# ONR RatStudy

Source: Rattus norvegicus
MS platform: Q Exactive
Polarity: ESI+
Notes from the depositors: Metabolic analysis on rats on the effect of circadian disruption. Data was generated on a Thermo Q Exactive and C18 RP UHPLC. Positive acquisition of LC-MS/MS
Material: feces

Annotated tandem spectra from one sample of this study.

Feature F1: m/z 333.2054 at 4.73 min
81.0701(41) C6H9+
95.0855(20) C7H11+
107.0856(19) C8H11+
133.1012(25) C10H13+
147.1169(35) C11H15+
193.1225(25) C12H17O2+
211.1483(26)
213.1638(28) C16H21+
259.1694(30)
269.1897(56) C19H25O+ loss of CH2O2 + H2O
287.2001(100) C19H27O2+ loss of CH2O2
288.2035(21)
315.1953(19) C20H27O3+ loss of H2O
333.2042(60) C20H29O4+ (precursor)
-> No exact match. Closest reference: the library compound, C=C1CCC2C(C)(C(=O)O)CCCC2(C)C1CCC(=CCO)CO ([M+H-H2O]+ 319.2268), shifted by +13.9793 (+O -H2). 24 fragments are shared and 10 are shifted. That gives C20H29O4+. Treat the relationship as a lead only.

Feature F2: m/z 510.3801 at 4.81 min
69.0702(34) C5H9+
75.0266(54)
81.0701(46) C6H9+
95.0856(59) C7H11+
97.1012(50) C7H13+
107.0857(49) C8H11+
109.1012(66) C8H13+
121.1014(44) C9H13+
123.1166(44) C9H15+
253.1963(46) C19H25+
255.2111(47) C19H27+
421.3088(38) C29H41O2+ loss of H11NO4
439.3215(100) C29H43O3+ loss of H9NO3
457.3307(75) C29H45O4+ loss of 2 H2O + NH3
-> Likely formula C29H48O6 ([M+NH4]+, ion C29H52NO6+). Likely class: Steroids and steroid derivatives.

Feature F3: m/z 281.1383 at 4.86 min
57.0340(13) C3H5O+
61.0289(10) C2H5O2+
69.0339(39) C4H5O+
81.0701(7) C6H9+
83.0494(14) C5H7O+
85.0286(11) C4H5O2+
91.0389(7) C3H7O3+
107.0856(50) C8H11+
111.0441(10) C6H7O2+
119.0856(12) C9H11+
129.0546(12) C6H9O3+
135.0805(100) C9H11O+
136.0839(11)
147.0653(9) C6H11O4+
-> Composition C15H21O5+; not identified further.
Possible structures for C15H22O6 [M+H-H2O]+ (probability): 0.27 Cc1ccc(C2OC(CO)C(O)C(C(O)CO)O2)cc1C; 0.09 Cc1ccc(C2OCC(O)C(C(O)C(O)CO)O2)cc1C; 0.07 Cc1ccc(C2OCC(O)C(C(O)C(O)CO)O2)c(C)c1; 0.57 something else

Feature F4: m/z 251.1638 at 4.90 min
57.0704(51) C4H9+
81.0701(17) C6H9+
95.0856(17) C7H11+
107.0854(5) C8H11+
109.1013(13) C8H13+
121.1012(5) C9H13+
123.1169(9) C9H15+
139.0390(13) C7H7O3+
191.1797(6)
195.1017(76) C11H15O3+ loss of C4H8
196.1048(9)
215.1796(8)
233.1903(12)
251.1638(100) C15H23O3+ (precursor)
-> Likely formula C15H22O3 ([M+H]+, ion C15H23O3+).
Possible structures for C15H22O3 [M+H]+ (probability): 0.15 3,5-Di-Tert-Butyl-4-Hydroxybenzoic Acid, CC(C)(C)c1cc(C(=O)O)cc(C(C)(C)C)c1O; 0.85 something else

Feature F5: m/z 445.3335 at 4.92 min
69.0702(13) C5H9+
75.0266(9)
81.0701(15) C6H9+
95.0856(19) C7H11+
107.0855(12) C8H11+
109.1013(14) C8H13+
121.1012(11) C9H13+
149.0963(80) C10H13O+
150.0995(12)
177.1637(10) C13H21+
277.1797(28) C17H25O3+
409.3116(8) C28H41O2+ loss of 2 H2O
427.3246(15)
445.3336(100) C28H45O4+ (precursor)
-> Composition C28H45O4+; not identified further.

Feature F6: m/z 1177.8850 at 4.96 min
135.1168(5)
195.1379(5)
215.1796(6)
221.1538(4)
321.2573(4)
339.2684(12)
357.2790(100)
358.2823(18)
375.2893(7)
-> Unassigned.

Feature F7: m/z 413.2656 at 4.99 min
81.0700(2) C6H9+
95.0855(2) C7H11+
98.9840(2)
107.0855(2) C8H11+
109.1013(2) C8H13+
119.0856(2) C9H11+
147.1167(2) C11H15+
159.1169(2) C12H15+
213.1640(2) C16H21+
337.2524(6)
355.2634(16)
373.2739(4)
395.2941(2)
413.2662(100) C24H38NaO4+ (precursor)
-> Composition C24H38NaO4+; not identified further. Likely class: Steroids and steroid derivatives.

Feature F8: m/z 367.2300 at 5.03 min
81.0701(14) C6H9+
95.0856(17) C7H11+
107.0856(11) C8H11+
109.1013(15) C8H13+
121.1013(23) C9H13+
147.1170(14) C11H15+
171.0805(19) C12H11O+
173.0963(100) C12H13O+
174.0993(11)
199.1117(12) C14H15O+
211.1115(11) C15H15O+
225.1275(20) C16H17O+
349.2182(28) C24H29O2+ loss of H2O
367.2264(57) C24H31O3+ (precursor)
-> Composition C24H31O3+; not identified further. Likely class: Steroids and steroid derivatives.

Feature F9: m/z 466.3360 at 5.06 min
75.0266(100) C3H7S+
81.0700(10) C6H9+
92.0529(29) C3H10NS+
95.0856(10) C7H11+
107.0856(10) C8H11+
135.1168(10) C10H15+
147.1168(9) C11H15+
174.0948(11) C8H16NOS+
215.1796(13) C16H23+
321.2575(10) C24H33+
339.2684(16) C24H35O+
430.3138(82) C27H44NOS+ loss of 2 H2O
431.3173(29)
448.3240(17) C27H46NO2S+ loss of H2O
-> Likely formula C27H47NO3S ([M+H]+, ion C27H48NO3S+). Likely class: Steroids and steroid derivatives.
Possible structures for C27H47NO3S [M+H]+ (probability): 0.16 CSCCNC(=O)CCC(C)C1CCC2C3CCC4CC(O)CCC4(C)C3CC(O)C12C; 0.11 CSCCNC(=O)CCC(C)C1CCC2C3C(O)CC4CC(O)CCC4(C)C3CCC12C; 0.03 CSCCNC(=O)CCC(C)C1CCC2C3CC(O)C4CC(O)CCC4(C)C3CCC12C (in silico); 0.70 something else

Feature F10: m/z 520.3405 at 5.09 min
60.0812(6) C3H10N+
81.0702(8) C6H9+
86.0966(19) C5H12N+
93.0700(5) C7H9+
95.0857(8) C7H11+
104.1071(89) C5H14NO+
105.1104(5)
107.0857(6) C8H11+
109.1013(9) C8H13+
121.1012(7) C9H13+
124.9999(6) C2H6O4P+
184.0734(100) C5H15NO4P+
502.3281(5) C26H49NO6P+ loss of H2O
520.3388(15) C26H51NO7P+ (precursor)
-> lysophosphatidylcholine; LPC 18:2; C26H50NO7P; [M+H]+.

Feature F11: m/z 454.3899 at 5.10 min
81.0701(24) C6H9+
95.0856(28) C7H11+
107.0856(17) C8H11+
109.1013(27) C8H13+
121.1012(15) C9H13+
145.1013(15) C11H13+
155.0105(15)
159.1170(14) C12H15+
299.2578(17) C18H35O3+
313.2733(70) C19H37O3+
383.3314(100) C27H43O+ loss of H9NO3
384.3347(33)
401.3421(55) C27H45O2+ loss of 2 H2O + NH3
402.3458(18)
-> Composition C27H52NO4+; not identified further. Likely class: Steroids and steroid derivatives.

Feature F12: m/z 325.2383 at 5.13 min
67.0546(14) C5H7+
71.0859(29) C5H11+
81.0701(27) C6H9+
93.0699(14) C7H9+
95.0855(27) C7H11+
99.0806(25) C6H11O+
109.0648(14) C7H9O+
109.1013(17) C8H13+
165.1276(46) C11H17O+
181.1588(15) C12H21O+
261.2212(18) C18H29O+ loss of CH2O2 + H2O
289.2160(47) C19H29O2+ loss of 2 H2O
307.2266(100) C19H31O3+ loss of H2O
308.2290(24)
-> Level 3: related to FA 18:2;O, with +CO (+27.9949 Da). (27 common, 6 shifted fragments) Formula C19H32O4, [M+H]+. The link is tentative.
